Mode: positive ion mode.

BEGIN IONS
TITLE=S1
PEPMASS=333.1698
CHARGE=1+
95.086 157 C7H11+
107.086 152 C8H11+
119.086 150 C9H11+
121.101 155 C9H13+
157.101 172 C12H13+ loss of C7H12O5
159.117 179 C12H15+ loss of C7H10O5
171.117 151 C13H15+ loss of C6H10O5
173.097 174 C12H13O+ loss of C7H12O4
213.128 198 C15H17O+ loss of C4H8O4
227.144 211 C16H19O+ loss of C3H6O4
241.160 164 C17H21O+ loss of C2H4O4
245.154 147 C16H21O2+ loss of C3H4O3
269.154 466 C18H21O2+ loss of CH2O2 + H2O
273.149 149 C17H21O3+ loss of C2H4O2
287.165 499 C18H23O3+ loss of CH2O2
297.149 311 C19H21O3+ loss of 2 H2O
315.159 584 C19H23O4+ loss of H2O
333.169 999 C19H25O5+ precursor
END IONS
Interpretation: The ion is C19H25O5+. Confidence 1.00. RT 7.1 min.

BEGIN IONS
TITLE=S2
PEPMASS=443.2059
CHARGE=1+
83.050 387 C5H7O+
95.049 507 C6H7O+
95.086 398 C7H11+
107.086 514 C8H11+
109.065 438 C7H9O+
135.080 489 C9H11O+
145.102 424 C11H13+
149.096 411 C10H13O+
159.117 423 C12H15+
161.096 390 C11H13O+
197.133 384 C15H17+
207.117 517 C16H15+
225.129 511
237.127 400 C17H17O+
337.180 404 C22H25O3+ loss of C3H6O4
361.179 442 C24H25O3+ loss of CH6O4
379.191 590 C24H27O4+ loss of CH2O2 + H2O
425.196 999 C25H29O6+ loss of H2O
END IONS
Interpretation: Best ion formula, uncertain: C25H31O7+. Confidence 0.60. RT 7.1 min.

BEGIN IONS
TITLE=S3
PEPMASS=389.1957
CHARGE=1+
107.086 89 C8H11+
119.086 87 C9H11+
133.101 106 C10H13+
183.117 95 C14H15+
189.091 82 C12H13O2+
197.133 86 C15H17+ loss of C7H12O6
265.159 85 C19H21O+ loss of C3H8O5
283.170 101 C19H23O2+ loss of C3H6O4
297.185 125 C20H25O2+ loss of C2H4O4
307.171 133 C21H23O2+ loss of CH6O4
311.165 133 C20H23O3+ loss of C2H6O3
325.180 214 C21H25O3+ loss of CH2O2 + H2O
327.195 91 C21H27O3+ loss of CH2O3
343.191 217 C21H27O4+ loss of CH2O2
353.175 203 C22H25O4+ loss of 2 H2O
371.148 110
371.187 343 C22H27O5+ loss of H2O
389.196 999 C22H29O6+ precursor
END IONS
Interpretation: The ion is C22H29O6+. Confidence 0.99. RT 7.2 min.

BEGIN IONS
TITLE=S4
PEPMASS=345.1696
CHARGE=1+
131.085 80 C10H11+
157.101 98 C12H13+ loss of C8H12O5
183.117 81 C14H15+ loss of C6H10O5
195.116 88 C15H15+ loss of C5H10O5
197.132 87 C15H17+ loss of C5H8O5
202.122 95
211.148 84 C16H19+ loss of C4H6O5
239.143 102 C17H19O+ loss of C3H6O4
253.159 96 C18H21O+ loss of C2H4O4
267.138 97 C18H19O2+ loss of C2H6O3
271.169 112 C18H23O2+ loss of C2H2O3
281.152 192
285.148 130 C18H21O3+ loss of C2H4O2
299.164 276 C19H23O3+ loss of CH2O2
309.148 122 C20H21O3+ loss of 2 H2O
327.159 371 C20H23O4+ loss of H2O
327.196 86
345.168 999 C20H25O5+ precursor
END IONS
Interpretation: The ion is C20H25O5+. Confidence 1.00. RT 7.2 min.

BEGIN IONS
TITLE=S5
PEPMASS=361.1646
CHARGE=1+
119.086 102 C9H11+
157.102 94 C12H13+
159.117 92 C12H15+
171.117 130 C13H15+ loss of C7H10O6
195.117 100 C15H15+ loss of C5H10O6
213.127 118 C15H17O+ loss of C5H8O5
227.143 90 C16H19O+ loss of C4H6O5
255.138 160 C17H19O2+ loss of C3H6O4
269.154 229 C18H21O2+ loss of C2H4O4
297.149 260 C19H21O3+ loss of CH2O2 + H2O
297.185 203
315.159 269 C19H23O4+ loss of CH2O2
315.196 92
325.143 111 C20H21O4+ loss of 2 H2O
325.180 115
343.154 382 C20H23O5+ loss of H2O
343.191 247
361.164 999 C20H25O6+ precursor
END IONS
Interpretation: Likely formula C20H24O6 ([M+H]+, ion C20H25O6+). Confidence 0.74. RT 7.2 min.

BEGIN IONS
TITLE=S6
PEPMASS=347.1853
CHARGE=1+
119.086 192 C9H11+
133.101 205 C10H13+
157.101 230 C12H13+ loss of C8H14O5
159.117 218 C12H15+ loss of C8H12O5
241.123 204 C16H17O2+ loss of C4H10O3
241.159 183 C17H21O+ loss of C3H6O4
255.138 185 C17H19O2+ loss of C3H8O3
255.176 285
257.154 385 C17H21O2+ loss of C3H6O3
269.154 211 C18H21O2+ loss of C2H6O3
283.170 564 C19H23O2+ loss of CH2O2 + H2O
287.164 230 C18H23O3+ loss of C2H4O2
301.145 252
301.180 494 C19H25O3+ loss of CH2O2
311.164 290 C20H23O3+ loss of 2 H2O
329.139 232
329.176 822 C20H25O4+ loss of H2O
347.186 999 C20H27O5+ precursor
END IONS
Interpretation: The ion is C20H27O5+. Confidence 1.00. RT 7.2 min.

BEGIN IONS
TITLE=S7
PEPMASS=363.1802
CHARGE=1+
145.102 150 C11H13+
159.117 160 C12H15+
171.117 176 C13H15+ loss of C7H12O6
173.096 161 C12H13O+ loss of C8H14O5
199.112 168 C14H15O+ loss of C6H12O5
239.143 180 C17H19O+ loss of C3H8O5
253.159 150 C18H21O+ loss of C2H6O5
257.154 212 C17H21O2+ loss of C3H6O4
267.138 175 C18H19O2+ loss of C2H8O4
271.169 276 C18H23O2+ loss of C2H4O4
281.155 228 C19H21O2+ loss of CH6O4
285.147 239
299.164 610 C19H23O3+ loss of CH2O2 + H2O
303.159 181 C18H23O4+ loss of C2H4O2
317.174 509 C19H25O4+ loss of CH2O2
327.159 520 C20H23O4+ loss of 2 H2O
345.170 736 C20H25O5+ loss of H2O
363.180 999 C20H27O6+ precursor
END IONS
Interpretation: The ion is C20H27O6+. Confidence 1.00. RT 7.2 min.

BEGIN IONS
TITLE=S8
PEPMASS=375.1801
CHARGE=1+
119.086 120 C9H11+
121.101 128 C9H13+
145.101 157 C11H13+
157.101 112 C12H13+
209.133 101 C16H17+ loss of C5H10O6
223.148 122 C17H19+ loss of C4H8O6
265.160 100 C19H21O+ loss of C2H6O5
269.154 190 C18H21O2+ loss of C3H6O4
283.170 206 C19H23O2+ loss of C2H4O4
293.154 119 C20H21O2+ loss of CH6O4
297.149 156 C19H21O3+ loss of C2H6O3
311.164 284 C20H23O3+ loss of CH2O2 + H2O
315.160 100 C19H23O4+ loss of C2H4O2
329.175 235 C20H25O4+ loss of CH2O2
339.159 177 C21H23O4+ loss of 2 H2O
357.171 371 C21H25O5+ loss of H2O
357.207 102
375.180 999 C21H27O6+ precursor
END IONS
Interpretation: The ion is C21H27O6+. Confidence 0.99. RT 7.2 min.

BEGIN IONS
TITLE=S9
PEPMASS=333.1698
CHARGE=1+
121.101 120 C9H13+
145.101 138 C11H13+ loss of C8H12O5
157.102 118 C12H13+ loss of C7H12O5
159.117 181 C12H15+ loss of C7H10O5
171.117 160 C13H15+ loss of C6H10O5
185.133 139 C14H17+ loss of C5H8O5
213.127 163 C15H17O+ loss of C4H8O4
227.107 136 C15H15O2+ loss of C4H10O3
227.143 175 C16H19O+ loss of C3H6O4
241.160 217 C17H21O+ loss of C2H4O4
269.154 518 C18H21O2+ loss of CH2O2 + H2O
271.169 155 C18H23O2+ loss of CH2O3
273.148 158 C17H21O3+ loss of C2H4O2
287.164 530 C18H23O3+ loss of CH2O2
297.149 280 C19H21O3+ loss of 2 H2O
315.159 625 C19H23O4+ loss of H2O
315.196 144
333.169 999 C19H25O5+ precursor
END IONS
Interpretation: The ion is C19H25O5+. Confidence 1.00. RT 7.2 min.

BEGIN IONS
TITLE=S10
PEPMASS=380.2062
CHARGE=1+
95.086 116 C7H11+
177.091 121 C11H13O2+
197.133 109 C15H17+ loss of C5H13NO6
220.170 223 C14H22NO+ loss of C6H8O5
255.175 148 C18H23O+ loss of C2H7NO5
257.154 135 C17H21O2+ loss of C3H9NO4
271.169 225 C18H23O2+ loss of C2H7NO4
281.155 211 C19H21O2+ loss of CH9NO4
299.164 514 C19H23O3+ loss of CH7NO3
303.160 170 C18H23O4+ loss of C2H7NO2
317.174 571 C19H25O4+ loss of CH5NO2
320.157 124
327.159 409 C20H23O4+ loss of 2 H2O + NH3
339.131 143
344.193 144
345.170 986 C20H25O5+ loss of H2O + NH3
363.181 999 C20H27O6+ loss of NH3
380.210 161 C20H30NO6+ precursor
END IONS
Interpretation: The ion is C20H30NO6+. Confidence 1.00. RT 7.2 min.

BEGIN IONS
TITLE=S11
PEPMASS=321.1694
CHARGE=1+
107.086 223 C8H11+
119.086 199 C9H11+
157.102 246 C12H13+ loss of C6H12O5
159.117 220 C12H15+ loss of C6H10O5
167.107 181 C10H15O2+ loss of C8H10O3
171.117 303 C13H15+ loss of C5H10O5
173.133 191 C13H17+ loss of C5H8O5
197.133 206 C15H17+ loss of C3H8O5
215.144 218 C15H19O+ loss of C3H6O4
229.159 251 C16H21O+ loss of C2H4O4
239.143 233 C17H19O+ loss of CH6O4
243.138 242 C16H19O2+ loss of C2H6O3
257.154 734 C17H21O2+ loss of CH2O2 + H2O
261.148 184 C16H21O3+ loss of C2H4O2
275.164 499 C17H23O3+ loss of CH2O2
285.149 486 C18H21O3+ loss of 2 H2O
303.159 798 C18H23O4+ loss of H2O
321.169 999 C18H25O5+ precursor
END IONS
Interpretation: Likely formula C18H24O5 ([M+H]+, ion C18H25O5+). Confidence 0.90. RT 7.2 min.

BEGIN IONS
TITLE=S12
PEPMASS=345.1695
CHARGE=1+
119.086 81 C9H11+
157.102 130 C12H13+ loss of C8H12O5
171.117 85 C13H15+ loss of C7H10O5
199.112 101 C14H15O+ loss of C6H10O4
211.148 85 C16H19+ loss of C4H6O5
225.164 85 C17H21+ loss of C3H4O5
239.144 101 C17H19O+ loss of C3H6O4
253.160 142 C18H21O+ loss of C2H4O4
257.155 83 C17H21O2+ loss of C3H4O3
267.138 114 C18H19O2+ loss of C2H6O3
271.170 106 C18H23O2+ loss of C2H2O3
281.154 218 C19H21O2+ loss of CH2O2 + H2O
283.169 87 C19H23O2+ loss of CH2O3
285.150 85 C18H21O3+ loss of C2H4O2
299.165 310 C19H23O3+ loss of CH2O2
309.148 158 C20H21O3+ loss of 2 H2O
327.160 384 C20H23O4+ loss of H2O
345.169 999 C20H25O5+ precursor
END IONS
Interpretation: The ion is C20H25O5+. Confidence 1.00. RT 7.3 min.

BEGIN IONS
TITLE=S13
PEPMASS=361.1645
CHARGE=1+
171.117 118 C13H15+ loss of C7H10O6
173.097 126 C12H13O+ loss of C8H12O5
185.133 127 C14H17+ loss of C6H8O6
195.117 120 C15H15+ loss of C5H10O6
197.132 115 C15H17+ loss of C5H8O6
241.123 140 C16H17O2+ loss of C4H8O4
255.138 154 C17H19O2+ loss of C3H6O4
269.154 182 C18H21O2+ loss of C2H4O4
283.133 151 C18H19O3+ loss of C2H6O3
297.149 280 C19H21O3+ loss of CH2O2 + H2O
297.184 142
301.143 126 C18H21O4+ loss of C2H4O2
315.160 266 C19H23O4+ loss of CH2O2
315.197 181
325.144 167 C20H21O4+ loss of 2 H2O
343.154 346 C20H23O5+ loss of H2O
343.191 207
361.164 999 C20H25O6+ precursor
END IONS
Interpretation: Likely formula C20H24O6 ([M+H]+, ion C20H25O6+). Confidence 0.86. RT 7.3 min.

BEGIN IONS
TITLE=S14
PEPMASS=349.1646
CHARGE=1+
121.101 251 C9H13+
173.096 306 C12H13O+ loss of C7H12O5
183.117 263 C14H15+ loss of C5H10O6
185.132 249 C14H17+ loss of C5H8O6
201.128 263 C14H17O+ loss of C5H8O5
203.107 250 C13H15O2+ loss of C6H10O4
229.123 343 C15H17O2+ loss of C4H8O4
243.139 304 C16H19O2+ loss of C3H6O4
257.154 390 C17H21O2+ loss of C2H4O4
271.134 300 C17H19O3+ loss of C2H6O3
285.149 657 C18H21O3+ loss of CH2O2 + H2O
285.185 427
303.160 570 C18H23O4+ loss of CH2O2
313.144 403 C19H21O4+ loss of 2 H2O
313.180 438
331.154 883 C19H23O5+ loss of H2O
331.190 488
349.164 999 C19H25O6+ precursor
END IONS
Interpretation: Likely formula C19H24O6 ([M+H]+, ion C19H25O6+). Confidence 0.87. RT 7.3 min.

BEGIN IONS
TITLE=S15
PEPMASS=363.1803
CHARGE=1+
121.101 173 C9H13+
171.117 213 C13H15+ loss of C7H12O6
183.118 198
197.133 172 C15H17+ loss of C5H10O6
211.149 238 C16H19+ loss of C4H8O6
239.144 202
253.159 180 C18H21O+ loss of C2H6O5
257.155 295 C17H21O2+ loss of C3H6O4
271.170 322 C18H23O2+ loss of C2H4O4
281.153 315 C19H21O2+ loss of CH6O4
283.170 181 C19H23O2+ loss of CH4O4
285.148 214 C18H21O3+ loss of C2H6O3
299.165 524 C19H23O3+ loss of CH2O2 + H2O
303.159 178 C18H23O4+ loss of C2H4O2
317.175 461 C19H25O4+ loss of CH2O2
327.160 378 C20H23O4+ loss of 2 H2O
345.170 795 C20H25O5+ loss of H2O
363.180 999 C20H27O6+ precursor
END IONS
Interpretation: Likely formula C20H26O6 ([M+H]+, ion C20H27O6+). Confidence 0.93. RT 7.3 min.

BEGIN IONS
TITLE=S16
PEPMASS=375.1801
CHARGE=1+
109.065 104 C7H9O+
119.086 110 C9H11+
171.117 107 C13H15+
223.148 122 C17H19+ loss of C4H8O6
251.144 112
265.160 118 C19H21O+ loss of C2H6O5
269.154 171 C18H21O2+ loss of C3H6O4
283.170 122 C19H23O2+ loss of C2H4O4
293.154 130 C20H21O2+ loss of CH6O4
297.149 118 C19H21O3+ loss of C2H6O3
311.164 242 C20H23O3+ loss of CH2O2 + H2O
311.201 137
329.175 261 C20H25O4+ loss of CH2O2
339.160 162 C21H23O4+ loss of 2 H2O
339.196 110
357.170 377 C21H25O5+ loss of H2O
357.208 128
375.179 999 C21H27O6+ precursor
END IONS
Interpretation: The ion is C21H27O6+. Confidence 1.00. RT 7.3 min.

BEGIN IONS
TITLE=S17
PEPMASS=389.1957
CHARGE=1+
95.086 136 C7H11+
119.086 181 C9H11+
133.101 120 C10H13+
143.085 123 C11H11+
145.101 134 C11H13+
157.101 120 C12H13+
183.117 177 C14H15+
279.139 120 C19H19O2+ loss of C3H10O4
283.170 165 C19H23O2+ loss of C3H6O4
307.170 149 C21H23O2+ loss of CH6O4
311.165 187 C20H23O3+ loss of C2H6O3
325.180 383 C21H25O3+ loss of CH2O2 + H2O
343.153 138
343.191 287 C21H27O4+ loss of CH2O2
353.175 315 C22H25O4+ loss of 2 H2O
371.149 132
371.186 530 C22H27O5+ loss of H2O
389.196 999 C22H29O6+ precursor
END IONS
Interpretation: The ion is C22H29O6+. Confidence 0.99. RT 7.3 min.

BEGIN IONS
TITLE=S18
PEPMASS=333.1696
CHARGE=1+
119.086 170 C9H11+
133.101 140 C10H13+
157.102 144 C12H13+ loss of C7H12O5
159.117 169 C12H15+ loss of C7H10O5
185.132 182 C14H17+ loss of C5H8O5
187.112 153 C13H15O+ loss of C6H10O4
199.148 194 C15H19+ loss of C4H6O5
209.133 165 C16H17+ loss of C3H8O5
227.143 267 C16H19O+ loss of C3H6O4
241.159 264 C17H21O+ loss of C2H4O4
245.155 278 C16H21O2+ loss of C3H4O3
255.138 200 C17H19O2+ loss of C2H6O3
269.154 459 C18H21O2+ loss of CH2O2 + H2O
273.149 142 C17H21O3+ loss of C2H4O2
287.164 999 C18H23O3+ loss of CH2O2
297.148 262 C19H21O3+ loss of 2 H2O
315.160 567 C19H23O4+ loss of H2O
333.170 826 C19H25O5+ precursor
END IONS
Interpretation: The ion is C19H25O5+. Confidence 1.00. RT 7.3 min.

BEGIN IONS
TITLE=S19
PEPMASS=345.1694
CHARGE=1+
93.070 83 C7H9+
119.086 93 C9H11+
145.101 82 C11H13+
157.101 93 C12H13+ loss of C8H12O5
171.117 83 C13H15+ loss of C7H10O5
197.132 81 C15H17+ loss of C5H8O5
211.148 98 C16H19+ loss of C4H6O5
225.128 97 C16H17O+ loss of C4H8O4
245.081 93 C14H13O4+ loss of C6H12O
253.159 100 C18H21O+ loss of C2H4O4
271.170 92 C18H23O2+ loss of C2H2O3
281.154 237 C19H21O2+ loss of CH2O2 + H2O
285.113 112 C17H17O4+ loss of C3H8O
285.149 99 C18H21O3+ loss of C2H4O2
299.165 301 C19H23O3+ loss of CH2O2
309.150 121 C20H21O3+ loss of 2 H2O
327.160 338 C20H23O4+ loss of H2O
345.169 999 C20H25O5+ precursor
END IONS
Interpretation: The ion is C20H25O5+. Confidence 1.00. RT 7.4 min.

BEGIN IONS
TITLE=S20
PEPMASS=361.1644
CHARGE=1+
119.086 103 C9H11+
171.117 103 C13H15+ loss of C7H10O6
185.132 90 C14H17+ loss of C6H8O6
211.148 90 C16H19+ loss of C4H6O6
255.138 147 C17H19O2+ loss of C3H6O4
269.154 132 C18H21O2+ loss of C2H4O4
287.164 90 C18H23O3+ loss of C2H2O3
297.149 257 C19H21O3+ loss of CH2O2 + H2O
297.186 186
301.143 111 C18H21O4+ loss of C2H4O2
301.180 112
315.159 273 C19H23O4+ loss of CH2O2
315.195 102
325.143 108 C20H21O4+ loss of 2 H2O
325.180 117
343.154 331 C20H23O5+ loss of H2O
343.191 213
361.163 999 C20H25O6+ precursor
END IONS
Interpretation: Likely formula C20H24O6 ([M+H]+, ion C20H25O6+). Confidence 0.74. RT 7.5 min.

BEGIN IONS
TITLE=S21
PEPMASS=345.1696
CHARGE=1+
157.101 87 C12H13+ loss of C8H12O5
183.117 90 C14H15+ loss of C6H10O5
195.117 135 C15H15+ loss of C5H10O5
207.117 209 C16H15+ loss of C4H10O5
209.133 126 C16H17+ loss of C4H8O5
239.143 100 C17H19O+ loss of C3H6O4
249.129 134 C18H17O+ loss of C2H8O4
253.123 653 C17H17O2+ loss of C3H8O3
253.156 112
263.143 104 C19H19O+ loss of CH6O4
271.170 106 C18H23O2+ loss of C2H2O3
281.154 213 C19H21O2+ loss of CH2O2 + H2O
285.150 90 C18H21O3+ loss of C2H4O2
299.165 279 C19H23O3+ loss of CH2O2
309.149 170 C20H21O3+ loss of 2 H2O
327.159 387 C20H23O4+ loss of H2O
327.196 84
345.169 999 C20H25O5+ precursor
END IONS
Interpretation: The ion is C20H25O5+. Confidence 1.00. RT 7.5 min.

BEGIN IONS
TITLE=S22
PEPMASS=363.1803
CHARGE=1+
145.102 215 C11H13+
157.101 211 C12H13+
171.117 240 C13H15+ loss of C7H12O6
173.096 206 C12H13O+ loss of C8H14O5
185.133 201 C14H17+ loss of C6H10O6
197.132 243 C15H17+ loss of C5H10O6
239.143 220 C17H19O+ loss of C3H8O5
253.158 207 C18H21O+ loss of C2H6O5
257.154 270 C17H21O2+ loss of C3H6O4
271.169 353 C18H23O2+ loss of C2H4O4
281.154 265 C19H21O2+ loss of CH6O4
285.149 231 C18H21O3+ loss of C2H6O3
299.165 680 C19H23O3+ loss of CH2O2 + H2O
303.160 191 C18H23O4+ loss of C2H4O2
317.175 504 C19H25O4+ loss of CH2O2
327.159 489 C20H23O4+ loss of 2 H2O
345.170 725 C20H25O5+ loss of H2O
363.180 999 C20H27O6+ precursor
END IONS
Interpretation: The ion is C20H27O6+. Confidence 1.00. RT 7.5 min.

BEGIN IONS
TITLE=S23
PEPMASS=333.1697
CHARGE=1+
119.086 212 C9H11+
121.101 179 C9H13+
157.102 185 C12H13+ loss of C7H12O5
159.117 187 C12H15+ loss of C7H10O5
171.117 292 C13H15+ loss of C6H10O5
185.133 207 C14H17+ loss of C5H8O5
199.148 175 C15H19+ loss of C4H6O5
223.149 212 C17H19+ loss of C2H6O5
227.144 174 C16H19O+ loss of C3H6O4
241.159 279 C17H21O+ loss of C2H4O4
255.139 237 C17H19O2+ loss of C2H6O3
269.154 551 C18H21O2+ loss of CH2O2 + H2O
273.149 195 C17H21O3+ loss of C2H4O2
287.165 617 C18H23O3+ loss of CH2O2
297.149 241 C19H21O3+ loss of 2 H2O
315.160 702 C19H23O4+ loss of H2O
315.196 292
333.170 999 C19H25O5+ precursor
END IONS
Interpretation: The ion is C19H25O5+. Confidence 1.00. RT 7.5 min.

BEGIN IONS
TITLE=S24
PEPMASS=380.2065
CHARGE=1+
107.086 132 C8H11+
119.086 110 C9H11+
145.102 118 C11H13+
257.155 191 C17H21O2+ loss of C3H9NO4
271.169 339 C18H23O2+ loss of C2H7NO4
281.155 200 C19H21O2+ loss of CH9NO4
285.149 100 C18H21O3+ loss of C2H9NO3
289.182 115
299.165 479 C19H23O3+ loss of CH7NO3
301.180 129 C19H25O3+ loss of CH5NO3
303.158 97 C18H23O4+ loss of C2H7NO2
317.174 625 C19H25O4+ loss of CH5NO2
327.160 498 C20H23O4+ loss of 2 H2O + NH3
334.206 96
345.170 934 C20H25O5+ loss of H2O + NH3
362.200 151
363.181 999 C20H27O6+ loss of NH3
380.208 163 C20H30NO6+ precursor
END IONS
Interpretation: Likely formula C20H26O6 ([M+NH4]+, ion C20H30NO6+). Confidence 0.96. RT 7.5 min.

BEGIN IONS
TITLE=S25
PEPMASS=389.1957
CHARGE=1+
121.101 99 C9H13+
171.117 97 C13H15+
183.118 112 C14H15+
223.149 104 C17H19+ loss of C5H10O6
243.138 103 C16H19O2+ loss of C6H10O4
265.159 121 C19H21O+ loss of C3H8O5
283.169 139 C19H23O2+ loss of C3H6O4
297.150 99 C19H21O3+ loss of C3H8O3
297.186 149 C20H25O2+ loss of C2H4O4
307.170 119 C21H23O2+ loss of CH6O4
325.180 265 C21H25O3+ loss of CH2O2 + H2O
327.196 99 C21H27O3+ loss of CH2O3
329.175 125 C20H25O4+ loss of C2H4O2
343.191 281 C21H27O4+ loss of CH2O2
353.174 244 C22H25O4+ loss of 2 H2O
371.148 92
371.186 509 C22H27O5+ loss of H2O
389.195 999 C22H29O6+ precursor
END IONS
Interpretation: The ion is C22H29O6+. Confidence 1.00. RT 7.6 min.

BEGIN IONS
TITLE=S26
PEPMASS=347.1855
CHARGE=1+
145.101 164 C11H13+
157.101 190 C12H13+ loss of C8H14O5
171.117 196 C13H15+ loss of C7H12O5
197.134 197 C15H17+ loss of C5H10O5
199.112 184 C14H15O+ loss of C6H12O4
227.143 169 C16H19O+ loss of C4H8O4
241.159 225 C17H21O+ loss of C3H6O4
255.174 246 C18H23O+ loss of C2H4O4
265.159 165 C19H21O+ loss of CH6O4
269.154 223 C18H21O2+ loss of C2H6O3
283.170 585 C19H23O2+ loss of CH2O2 + H2O
287.164 213 C18H23O3+ loss of C2H4O2
301.144 175 C18H21O4+ loss of C2H6O
301.180 594 C19H25O3+ loss of CH2O2
311.165 397 C20H23O3+ loss of 2 H2O
329.138 243
329.175 937 C20H25O4+ loss of H2O
347.185 999 C20H27O5+ precursor
END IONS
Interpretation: The ion is C20H27O5+. Confidence 1.00. RT 7.6 min.

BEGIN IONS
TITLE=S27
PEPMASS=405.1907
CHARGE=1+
97.101 277 C7H13+
107.086 215 C8H11+
119.086 142 C9H11+
125.096 379 C8H13O+
135.081 165 C9H11O+
183.118 143 C14H15+
189.112 284 C9H17O4+
197.133 147 C15H17+
295.170 146 C20H23O2+ loss of C2H6O5
299.164 161 C19H23O3+ loss of C3H6O4
327.161 201 C20H23O4+ loss of C2H6O3
341.175 194 C21H25O4+ loss of CH2O2 + H2O
345.170 156 C20H25O5+ loss of C2H4O2
359.188 215
369.169 232 C22H25O5+ loss of 2 H2O
387.180 392 C22H27O6+ loss of H2O
387.229 219
405.189 999 C22H29O7+ precursor
END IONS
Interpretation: Likely formula C22H28O7 ([M+H]+, ion C22H29O7+). Confidence 0.75. RT 7.6 min.

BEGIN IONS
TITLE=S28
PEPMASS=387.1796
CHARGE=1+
97.101 111 C7H13+
107.086 69 C8H11+
125.097 111 C8H13O+
145.102 48 C11H13+
157.101 50 C12H13+
171.117 52 C13H15+
189.113 75 C9H17O4+ loss of C13H10O2
225.128 48 C16H17O+ loss of C6H10O5
281.154 51 C19H21O2+ loss of C3H6O4
295.169 58 C20H23O2+ loss of C2H4O4
323.166 95 C21H23O3+ loss of CH2O2 + H2O
327.161 51
341.176 117 C21H25O4+ loss of CH2O2
341.213 49
351.160 65 C22H23O4+ loss of 2 H2O
369.170 172 C22H25O5+ loss of H2O
369.209 65
387.180 999 C22H27O6+ precursor
END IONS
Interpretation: Best ion formula, uncertain: C22H27O6+. Confidence 0.81. RT 7.6 min.

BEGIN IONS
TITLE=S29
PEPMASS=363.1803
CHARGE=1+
107.085 222 C8H11+
119.085 240 C9H11+
145.102 217 C11H13+
159.117 244 C12H15+
211.149 236 C16H19+ loss of C4H8O6
243.139 228 C16H19O2+ loss of C4H8O4
257.154 276 C17H21O2+ loss of C3H6O4
271.170 363 C18H23O2+ loss of C2H4O4
281.154 216 C19H21O2+ loss of CH6O4
285.150 267
299.164 628 C19H23O3+ loss of CH2O2 + H2O
303.158 231 C18H23O4+ loss of C2H4O2
317.174 499 C19H25O4+ loss of CH2O2
327.159 359 C20H23O4+ loss of 2 H2O
328.162 320
345.170 734 C20H25O5+ loss of H2O
346.173 405
363.180 999 C20H27O6+ precursor
END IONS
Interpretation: The ion is C20H27O6+. Confidence 1.00. RT 7.6 min.

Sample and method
Source given for the study: environmental samples
Acquired on: Q Exactive
Study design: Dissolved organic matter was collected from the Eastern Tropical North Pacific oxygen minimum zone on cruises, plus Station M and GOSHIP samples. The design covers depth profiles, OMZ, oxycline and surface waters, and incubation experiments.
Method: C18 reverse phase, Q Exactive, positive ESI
Extract: solid phase extraction (PPL), methanol
Material: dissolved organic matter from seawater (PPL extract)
Title: Lab ETNP 2017 and 2018
